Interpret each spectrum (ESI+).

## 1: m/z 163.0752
163.0751 (100, precursor), 135.0801 (80, C9H11O+ (loss of CO)), 117.0696 (60, C9H9+ (loss of CH2O2)), 107.0489 (46, C7H7O+ (loss of C3H4O)), 145.1008 (45), 81.0336 (42, C5H5O+ (loss of C5H6O)), 121.0647 (40, C8H9O+ (loss of C2H2O)), 139.9821 (39), 93.0696 (32, C7H9+ (loss of C3H2O2)), 91.0542 (30, C7H7+ (loss of C3H4O2)), 107.0850 (28, C8H11+ (loss of C2O2)), 79.0542 (27, C6H7+ (loss of C4H4O2)), 105.0700 (25, C8H9+ (loss of C2H2O2)), 145.0646 (16, C10H9O+ (loss of H2O)), 95.0491 (13, C6H7O+ (loss of C4H4O)), 55.0183 (13, C3H3O+), 80.9452 (12), 116.9658 (8), 67.0546 (8, C5H7+ (loss of C5H4O2)), 121.1008 (8), 103.0538 (7, C8H7+ (loss of C2H4O2)), 140.0298 (7)
Result: Composition C10H11O2+; not identified further. Confidence 1.00. tR 2.4 min.

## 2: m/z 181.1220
163.1115 (100, C11H15O+ (loss of H2O)), 181.1218 (84, precursor), 121.0647 (75, C8H9O+ (loss of C3H8O)), 93.0699 (70, C7H9+ (loss of C4H8O2)), 107.0492 (67, C7H7O+ (loss of C4H10O)), 145.1010 (62, C11H13+ (loss of 2 H2O)), 117.0696 (44, C9H9+ (loss of C2H8O2)), 81.0336 (42, C5H5O+), 176.9807 (39), 95.0853 (36, C7H11+ (loss of C4H6O2)), 121.1010 (36, C9H13+ (loss of C2H4O2)), 79.0544 (35, C6H7+), 135.0803 (34, C9H11O+ (loss of C2H6O)), 139.0749 (32, C8H11O2+ (loss of C3H6)), 95.0491 (31, C6H7O+ (loss of C5H10O)), 107.0854 (30, C8H11+ (loss of C3H6O2)), 105.0698 (29, C8H9+ (loss of C3H8O2)), 57.0339 (24, C3H5O+), 123.0805 (23, C8H11O+ (loss of C3H6O)), 91.0542 (18, C7H7+ (loss of C4H10O2)), 163.0755 (12), 71.0494 (11, C4H7O+)
Result: Composition C11H17O2+; not identified further. Confidence 1.00. tR 2.4 min.

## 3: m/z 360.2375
360.2376 (100, precursor), 146.1173 (87, C7H16NO2+), 102.0912 (56, C5H12NO+), 159.0648 (30, C7H11O4+), 123.1165 (25, C9H15+), 260.1493 (19, C12H22NO5+), 81.0699 (10, C6H9+), 106.0859 (10, C4H12NO2+), 84.0807 (9, C5H10N+), 70.0653 (8, C4H8N+), 62.0604 (7, C2H8NO+), 115.0387 (4, C5H7O3+), 220.1175 (4, C9H18NO5+), 104.1067 (4, C5H14NO+)
Result: C18H34NO6+; most likely C18H33NO6 as [M+H]+. No structure assigned. Confidence 0.98. tR 2.4 min.
Structure candidates for C18H33NO6 [M+H]+, most likely first: COC(=O)CCC(=O)OC1CC(C)(C)N(OCC(C)(C)O)C(C)(C)C1 (4%) | CC(C)(O)CON1C(C)(C)CC(OC(=O)CCCC(=O)O)CC1(C)C (3%) | CC1(C)CC(O)CC(C)(C)N1CCOCCOC(=O)CCCC(=O)O (in silico) (3%) | other (90%)

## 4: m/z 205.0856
205.0857 (100, precursor), 145.0644 (47, C10H9O+ (loss of C2H4O2)), 159.0803 (46, C11H11O+ (loss of CH2O2)), 131.0853 (42, C10H11+ (loss of C2H2O3)), 131.0490 (39, C9H7O+ (loss of C3H6O2)), 117.0696 (37, C9H9+ (loss of C3H4O3)), 177.0905 (24, C11H13O2+ (loss of CO)), 187.0755 (15, C12H11O2+ (loss of H2O)), 159.1169 (15), 133.0644 (13, C9H9O+ (loss of C3H4O2)), 93.0697 (13, C7H9+), 84.9598 (12), 149.0961 (12, C10H13O+ (loss of C2O2)), 121.0650 (11, C8H9O+ (loss of C4H4O2)), 57.0340 (11, C3H5O+), 163.0754 (11, C10H11O2+ (loss of C2H2O)), 91.0542 (9, C7H7+), 79.0544 (8, C6H7+), 107.0490 (8, C7H7O+ (loss of C5H6O2)), 81.0335 (8, C5H5O+), 135.0804 (8, C9H11O+ (loss of C3H2O2)), 145.1001 (7)
Result: Composition C12H13O3+; not identified further. Confidence 1.00. tR 2.5 min.

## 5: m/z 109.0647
109.0647 (100, precursor), 67.0545 (62, C5H7+ (loss of C2H2O)), 81.0699 (49, C6H9+ (loss of CO)), 79.0543 (33, C6H7+ (loss of CH2O)), 81.0335 (13, C5H5O+ (loss of C2H4)), 94.0413 (9, C6H6O+•), 53.0390 (8, C4H5+ (loss of C3H4O)), 91.0540 (4, C7H7+ (loss of H2O)), 87.0039 (4), 80.0577 (4), 55.0546 (3, C4H7+ (loss of C3H2O)), 105.0032 (3)
Result: Composition C7H9O+; not identified further. Confidence 1.00. tR 2.5 min.

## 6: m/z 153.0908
81.0336 (100, C5H5O+ (loss of C4H8O)), 93.0699 (36, C7H9+ (loss of C2H4O2)), 153.0904 (35, precursor), 109.0645 (34, C7H9O+ (loss of C2H4O)), 55.0183 (30, C3H3O+ (loss of C6H10O)), 107.0491 (30, C7H7O+ (loss of C2H6O)), 79.0542 (25, C6H7+ (loss of C3H6O2)), 139.0624 (24), 94.0650 (21), 135.0800 (20, C9H11O+ (loss of H2O)), 122.0596 (19), 107.0852 (18, C8H11+ (loss of CH2O2)), 111.0438 (17, C6H7O2+ (loss of C3H6)), 125.0596 (16, C7H9O2+ (loss of C2H4)), 111.9680 (15), 111.0802 (15, C7H11O+ (loss of C2H2O)), 83.0493 (14, C5H7O+ (loss of C4H6O)), 81.0700 (12, C6H9+ (loss of C3H4O2)), 148.9768 (7), 67.0545 (7, C5H7+ (loss of C4H6O2)), 57.0338 (6, C3H5O+ (loss of C6H8O)), 53.0390 (6, C4H5+)
Result: Composition C9H13O2+; not identified further. Confidence 1.00. tR 2.5 min.

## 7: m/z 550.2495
120.0806 (100, C8H10N+), 116.0703 (23, C5H10NO2+), 86.0965 (15, C5H12N+), 184.0729 (11, C9H12O4+•), 217.1183 (11, C9H17N2O4+), 334.1389 (11, C16H20N3O5+), 104.1067 (10, C5H14NO+), 249.1227 (10, C13H17N2O3+), 435.1865 (8, C20H27N4O7+), 70.0653 (8, C4H8N+), 187.0715 (8, C7H11N2O4+), 176.1067 (7, C11H14NO+)
Result: C25H36N5O9+; most likely C25H35N5O9 as [M+H]+. No structure assigned. Confidence 0.97. tR 2.5 min.

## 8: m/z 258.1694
85.0284 (100, C4H5O2+), 258.1696 (27, precursor), 199.0961 (20, C10H15O4+ (loss of C3H9N)), 97.0647 (14, C6H9O+), 104.1068 (7, C5H14NO+), 115.0750 (7, C6H11O2+), 60.0811 (6, C3H10N+), 140.0680 (6)
Result: acylcarnitine; CAR 6:1; C13H23NO4; [M+H]+. Double-bond position and branching are not determined. tR 2.6 min.

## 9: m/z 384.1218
238.0529 (100, C11H12NO3S+), 366.1106 (13, C16H20N3O5S+ (loss of H2O)), 240.0690 (10, C11H14NO3S+), 239.0558 (7), 367.0971 (5), 208.0960 (5, C11H14NO3+)
Result: C16H22N3O6S+; most likely C16H21N3O6S as [M+H]+. No structure assigned. Likely class: Carboxylic acids and derivatives. Confidence 0.97. tR 2.6 min.

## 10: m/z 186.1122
140.1067 (100, C8H14NO+ (loss of CH2O2)), 186.1123 (38, precursor), 84.0808 (14, C5H10N+), 72.0445 (9, C3H6NO+), 122.0962 (8), 86.0964 (6, C5H12N+), 70.0288 (6, C3H4NO+), 73.0650 (5), 69.0701 (5, C5H9+), 141.1100 (5)
Result: Level 3: related to the [M+H]+ ion of 2-methyl-2-(piperidin-1-yl)propanoic acid, CC(C)(C(=O)O)N1CCCCC1, with +O -H2 (+13.9793 Da). Ion C9H16NO3+, neutral C9H15NO3. The link is tentative. tR 2.6 min.

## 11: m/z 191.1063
191.1062 (100, precursor), 145.1009 (53, C11H13+ (loss of CH2O2)), 117.0698 (50, C9H9+ (loss of C3H6O2)), 131.0853 (41, C10H11+ (loss of C2H4O2)), 145.0645 (37, C10H9O+ (loss of C2H6O)), 147.0797 (31, C10H11O+ (loss of C2H4O)), 81.0336 (26, C5H5O+), 107.0490 (25, C7H7O+ (loss of C5H8O)), 173.0961 (25, C12H13O+ (loss of H2O)), 57.0338 (24, C3H5O+), 163.0754 (23, C10H11O2+ (loss of C2H4)), 91.0541 (22, C7H7+), 163.1116 (21, C11H15O+ (loss of CO)), 79.0544 (19, C6H7+), 135.0800 (17, C9H11O+ (loss of C3H4O)), 123.0804 (17, C8H11O+ (loss of C4H4O)), 105.0698 (17, C8H9+ (loss of C4H6O2)), 93.0699 (16, C7H9+ (loss of C5H6O2)), 119.0856 (15, C9H11+ (loss of C3H4O2)), 131.0495 (14, C9H7O+ (loss of C3H8O)), 107.0855 (10, C8H11+ (loss of C4H4O2)), 121.0645 (9, C8H9O+ (loss of C4H6O))
Result: Composition C12H15O2+; not identified further. Confidence 1.00. tR 2.7 min.

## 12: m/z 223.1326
71.0493 (100, C4H7O+), 223.1319 (66, precursor), 135.0800 (62, C9H11O+ (loss of C4H8O2)), 117.0698 (56, C9H9+), 205.0848 (44), 139.0752 (36, C8H11O2+ (loss of C5H8O)), 163.0751 (32, C10H11O2+ (loss of C3H8O)), 93.0696 (31, C7H9+), 182.1172 (24), 109.0648 (23, C7H9O+), 149.0596 (22, C9H9O2+ (loss of C4H10O)), 91.0540 (22, C7H7+), 123.0800 (21, C8H11O+), 79.0542 (20, C6H7+), 187.1117 (18, C13H15O+ (loss of 2 H2O)), 205.1225 (17, C13H17O2+ (loss of H2O)), 137.0591 (12, C8H9O2+ (loss of C5H10O)), 121.0644 (11, C8H9O+), 177.0906 (11, C11H13O2+ (loss of C2H6O)), 131.0851 (10, C10H11+ (loss of C3H8O3)), 81.0336 (10, C5H5O+), 107.0491 (10, C7H7O+)
Result: Composition C13H19O3+; not identified further. Confidence 0.97. tR 2.7 min.

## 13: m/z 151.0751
151.0752 (100, precursor), 105.0697 (52, C8H9+ (loss of CH2O2)), 109.0647 (40, C7H9O+ (loss of C2H2O)), 123.0802 (36, C8H11O+ (loss of CO)), 95.0490 (31, C6H7O+ (loss of C3H4O)), 95.0855 (21, C7H11+ (loss of C2O2)), 133.0641 (17, C9H9O+ (loss of H2O)), 79.0543 (16, C6H7+ (loss of C3H4O2)), 67.0544 (16, C5H7+ (loss of C4H4O2)), 81.0699 (15, C6H9+ (loss of C3H2O2)), 81.0335 (15, C5H5O+ (loss of C4H6O)), 91.0540 (14, C7H7+ (loss of C2H4O2)), 57.0339 (10, C3H5O+ (loss of C6H6O)), 123.0440 (9, C7H7O2+ (loss of C2H4)), 55.0183 (9, C3H3O+ (loss of C6H8O)), 107.0491 (5, C7H7O+ (loss of C2H4O)), 93.0698 (4, C7H9+ (loss of C2H2O2)), 128.9855 (4), 128.0189 (4), 56.9652 (3), 85.0284 (3, C4H5O2+ (loss of C5H6)), 106.0735 (3)
Result: Composition C9H11O2+; not identified further. Confidence 1.00. tR 2.7 min.

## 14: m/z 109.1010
109.1010 (100, precursor), 67.0545 (93, C5H7+ (loss of C3H6)), 81.0699 (37, C6H9+ (loss of C2H4)), 79.0543 (11, C6H7+ (loss of C2H6)), 55.0547 (6, C4H7+ (loss of C4H6)), 107.0853 (4), 81.0336 (4), 69.0701 (4, C5H9+ (loss of C3H4))
Result: Composition C8H13+; not identified further. Confidence 1.00. tR 2.7 min.

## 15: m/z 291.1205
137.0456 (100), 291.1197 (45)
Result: No confident match or formula. tR 2.8 min.

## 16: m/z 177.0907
177.0908 (100, precursor), 131.0852 (61, C10H11+ (loss of CH2O2)), 117.0696 (41, C9H9+ (loss of C2H4O2)), 149.0959 (32, C10H13O+ (loss of CO)), 81.0335 (31, C5H5O+ (loss of C6H8O)), 91.0541 (30, C7H7+ (loss of C4H6O2)), 135.0802 (25, C9H11O+ (loss of C2H2O)), 159.0802 (25, C11H11O+ (loss of H2O)), 133.0646 (21, C9H9O+ (loss of C2H4O)), 149.0594 (19, C9H9O2+ (loss of C2H4)), 121.0646 (19, C8H9O+ (loss of C3H4O)), 93.0696 (19, C7H9+ (loss of C4H4O2)), 107.0489 (17, C7H7O+ (loss of C4H6O)), 119.0488 (16, C8H7O+ (loss of C3H6O)), 79.0543 (16, C6H7+ (loss of C5H6O2)), 105.0698 (16, C8H9+ (loss of C3H4O2)), 55.0182 (13, C3H3O+), 57.0339 (8, C3H5O+), 103.0541 (7, C8H7+ (loss of C3H6O2)), 107.0857 (7, C8H11+ (loss of C3H2O2)), 131.0491 (6, C9H7O+ (loss of C2H6O)), 130.0645 (6)
Result: C11H13O2+; most likely C11H12O2 as [M+H]+. No structure assigned. Confidence 0.80. tR 2.8 min.

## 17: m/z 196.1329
154.1225 (100, C9H16NO+ (loss of C2H2O)), 137.0959 (51, C9H13O+ (loss of C2H5NO)), 109.0646 (33, C7H9O+ (loss of C4H9NO)), 109.1010 (13, C8H13+ (loss of C3H5NO2)), 196.1340 (10, precursor), 136.1118 (9, C9H14N+ (loss of C2H4O2)), 60.0447 (6, C2H6NO+), 155.1257 (6), 123.0441 (4, C7H7O2+ (loss of C4H11N))
Result: Composition C11H18NO2+; not identified further. Confidence 1.00. tR 2.8 min.

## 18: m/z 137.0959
109.0647 (100, C7H9O+ (loss of C2H4)), 137.0959 (31, precursor), 81.0700 (9, C6H9+ (loss of C3H4O)), 67.0545 (8, C5H7+ (loss of C4H6O)), 91.0541 (8, C7H7+ (loss of C2H6O)), 95.0492 (6, C6H7O+ (loss of C3H6)), 110.0679 (6), 79.0544 (5, C6H7+ (loss of C3H6O)), 81.0335 (4, C5H5O+ (loss of C4H8))
Result: Composition C9H13O+; not identified further. Confidence 1.00. Possibly an in-source product of scan 17. tR 2.8 min.

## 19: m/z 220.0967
174.0911 (100, C11H12NO+ (loss of CH2O2)), 220.0966 (61, precursor), 105.0698 (42, C8H9+), 146.0961 (21, C10H12N+ (loss of C2H2O3)), 156.0806 (15, C11H10N+ (loss of CH2O2 + H2O)), 130.0650 (15, C9H8N+ (loss of C3H6O3)), 107.0489 (13, C7H7O+), 120.0806 (12, C8H10N+), 129.0696 (12, C10H9+ (loss of C2H5NO3)), 103.0541 (8, C8H7+), 131.0490 (8, C9H7O+ (loss of C3H7NO2)), 91.0541 (8, C7H7+), 175.0948 (6), 68.0497 (6, C4H6N+), 79.0544 (5, C6H7+)
Result: Composition C12H14NO3+; not identified further. Likely class: Carboxylic acids and derivatives. Confidence 0.99. tR 2.9 min.

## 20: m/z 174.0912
105.0698 (100, C8H9+ (loss of C3H3NO)), 129.0694 (52, C10H9+ (loss of CH3NO)), 91.0541 (48, C7H7+ (loss of C4H5NO)), 117.0698 (35, C9H9+ (loss of C2H3NO)), 147.0800 (31, C10H11O+ (loss of HCN)), 131.0854 (28, C10H11+ (loss of HNCO)), 145.0643 (27, C10H9O+ (loss of CH3N)), 174.0908 (26, precursor), 146.0595 (25, C9H8NO+ (loss of C2H4)), 132.0805 (23, C9H10N+ (loss of C2H2O)), 133.0644 (23, C9H9O+ (loss of C2H3N)), 156.0810 (22, C11H10N+ (loss of H2O)), 119.0854 (13, C9H11+ (loss of C2HNO)), 145.1010 (13), 131.0488 (8, C9H7O+ (loss of C2H5N)), 157.1011 (8), 144.0799 (8, C10H10N+ (loss of CH2O)), 115.0541 (7, C9H7+ (loss of C2H5NO)), 86.0966 (7), 133.1014 (7), 128.0621 (6), 107.0490 (6, C7H7O+ (loss of C4H5N))
Result: Composition C11H12NO+; not identified further. May be an in-source fragment. Confidence 0.95. May be an in-source fragment of scan 19. tR 2.9 min.

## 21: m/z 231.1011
231.1008 (100, precursor), 213.0905 (79, C14H13O2+ (loss of H2O)), 157.0646 (57, C11H9O+ (loss of C3H6O2)), 185.0954 (43, C13H13O+ (loss of CH2O2)), 167.0856 (40, C13H11+ (loss of CH2O2 + H2O)), 171.0803 (34, C12H11O+ (loss of C2H4O2)), 84.9597 (30), 192.9108 (29), 129.0698 (25, C10H9+), 174.9001 (20), 143.0849 (18, C11H11+ (loss of C3H4O3)), 127.0317 (10), 187.1116 (8, C13H15O+ (loss of CO2)), 91.0539 (8, C7H7+), 131.0850 (8, C10H11+), 157.1010 (8, C12H13+ (loss of C2H2O3)), 203.1061 (8, C13H15O2+ (loss of CO)), 128.0617 (7), 210.9206 (6), 213.1269 (6), 81.0334 (6, C5H5O+), 171.1165 (6)
Result: Composition C14H15O3+; not identified further. Confidence 0.99. tR 2.9 min.

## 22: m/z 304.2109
85.0284 (100, C4H5O2+), 304.2109 (52, precursor), 60.0811 (12, C3H10N+), 145.0493 (9, C6H9O4+), 125.0959 (7, C8H13O+), 103.0388 (6, C4H7O3+), 245.1375 (4, C12H21O5+ (loss of C3H9N)), 227.1276 (4, C12H19O4+ (loss of C3H11NO)), 97.1010 (4, C7H13+)
Result: CAR 8:0;O, C15H29NO5, [M+H]+; acylcarnitine by its class-specific fragments. Only the carbons, unsaturation and extra oxygens of the chain are known. tR 2.9 min.

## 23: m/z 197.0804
91.0541 (100, C7H7+), 137.0593 (18, C8H9O2+ (loss of C2H4O2)), 109.0648 (14, C7H9O+ (loss of C3H4O3)), 151.0755 (11, C9H11O2+ (loss of CH2O2)), 105.0698 (9, C8H9+ (loss of C2H4O4)), 133.0646 (9, C9H9O+ (loss of CH2O2 + H2O)), 81.0700 (8, C6H9+), 81.0335 (5, C5H5O+)
Result: C10H13O4+; most likely C10H12O4 as [M+H]+. No structure assigned. Confidence 0.76. tR 2.9 min.

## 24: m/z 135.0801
135.0802 (100, precursor), 79.0543 (53, C6H7+ (loss of C3H4O)), 107.0490 (40, C7H7O+ (loss of C2H4)), 117.0695 (26, C9H9+ (loss of H2O)), 107.0853 (24, C8H11+ (loss of CO)), 91.0542 (22, C7H7+ (loss of C2H4O)), 93.0698 (17, C7H9+ (loss of C2H2O)), 55.0183 (13, C3H3O+ (loss of C6H8)), 115.0543 (10), 105.0697 (9, C8H9+ (loss of CH2O)), 81.0336 (5, C5H5O+ (loss of C4H6)), 53.0390 (4, C4H5+ (loss of C5H6O)), 95.0490 (4, C6H7O+ (loss of C3H4)), 106.0729 (2), 67.0545 (2, C5H7+ (loss of C4H4O)), 69.0336 (2, C4H5O+ (loss of C5H6))
Result: Composition C9H11O+; not identified further. Confidence 1.00. tR 3.0 min.

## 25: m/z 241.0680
181.0467 (100, C7H10NaO4+ (loss of C2H4O2)), 241.0669 (56, precursor), 159.0648 (35, C7H11O4+ (loss of C2H3NaO2)), 145.0644 (7), 167.0850 (7), 57.0337 (6, C3H5O+), 223.1126 (6), 79.0543 (5, C6H7+), 147.0815 (5), 137.0593 (5, C8H9O2+), 181.1005 (5), 95.0491 (5, C6H7O+), 81.0699 (5, C6H9+), 169.0995 (5), 88.0688 (4), 169.2200 (4), 105.0697 (4, C8H9+)
Result: triacetin, CC(=O)OCC(COC(C)=O)OC(C)=O or a close isomer (C9H14O6, [M+Na]+). Likely class: Glycerolipids. Confidence 0.92. tR 3.0 min.
Structure candidates for C9H14O6 [M+Na]+, most likely first: triacetin, CC(=O)OCC(COC(C)=O)OC(C)=O (45%) | other (55%)

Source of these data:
Sample origin: Mus musculus
Instrument: Q Exactive
Preparation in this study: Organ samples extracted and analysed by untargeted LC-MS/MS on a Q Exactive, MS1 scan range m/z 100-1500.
Material: heart
Sex: female
Dataset: ABX 3D Mouse Plates 22-28
Tags: 3DMouse
